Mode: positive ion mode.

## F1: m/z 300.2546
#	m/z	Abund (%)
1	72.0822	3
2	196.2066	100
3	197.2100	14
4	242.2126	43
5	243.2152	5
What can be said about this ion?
C17H34NO3+; most likely C17H33NO3 as [M+H]+. No structure assigned. Likely class: Carboxylic acids and derivatives. RT 314 s.
Peak formulas, by exact mass: 196.2066 C13H26N+ | 242.2126 C14H28NO2+ (loss of C3H6O)

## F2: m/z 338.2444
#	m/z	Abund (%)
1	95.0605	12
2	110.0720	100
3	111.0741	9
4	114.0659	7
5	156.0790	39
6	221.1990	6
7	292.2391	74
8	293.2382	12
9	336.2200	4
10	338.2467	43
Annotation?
C18H32N3O3+; most likely C18H31N3O3 as [M+H]+. No structure assigned. Likely class: Carboxylic acids and derivatives. RT 271 s.
Peak formulas, by exact mass: 95.0605 C5H7N2+ | 110.0720 C5H8N3+ | 114.0659 C4H8N3O+ | 292.2391 C17H30N3O+ (loss of CH2O2) | 338.2467 precursor
Candidates for C18H31N3O3 [M+H]+, with the chance of each: 2-(dodecanoylamino)-3-(1H-imidazol-5-yl)propanoic acid, CCCCCCCCCCCC(=O)NC(Cc1cnc[nH]1)C(=O)O 0.26 | other 0.74

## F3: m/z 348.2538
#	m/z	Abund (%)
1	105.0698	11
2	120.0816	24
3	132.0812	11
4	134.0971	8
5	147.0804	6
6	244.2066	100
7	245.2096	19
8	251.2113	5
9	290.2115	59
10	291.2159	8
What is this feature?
Ion formula C21H34NO3+; adduct and structure open. RT 345 s.
Peak formulas, by exact mass: 105.0698 C8H9+ | 120.0816 C8H10N+ | 132.0812 C9H10N+ | 134.0971 C9H12N+ | 147.0804 C10H11O+ | 244.2066 C17H26N+ | 290.2115 C18H28NO2+ (loss of C3H6O)

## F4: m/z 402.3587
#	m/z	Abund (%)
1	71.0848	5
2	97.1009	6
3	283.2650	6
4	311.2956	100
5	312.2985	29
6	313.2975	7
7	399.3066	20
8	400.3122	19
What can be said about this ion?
Ion formula C23H48NO4+; adduct and structure open. RT 491 s.
Peak formulas, by exact mass: 71.0848 C5H11+ | 97.1009 C7H13+ | 283.2650 C18H35O2+ | 311.2956 C20H39O2+ (loss of C3H9NO2)

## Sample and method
Organism or sample type: Homo sapiens
Mass spectrometer: maXis
Preparation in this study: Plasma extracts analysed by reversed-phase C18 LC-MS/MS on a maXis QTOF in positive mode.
Material: blood plasma
Method: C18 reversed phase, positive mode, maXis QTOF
Study: ONR - Human-Plasma - QTOF
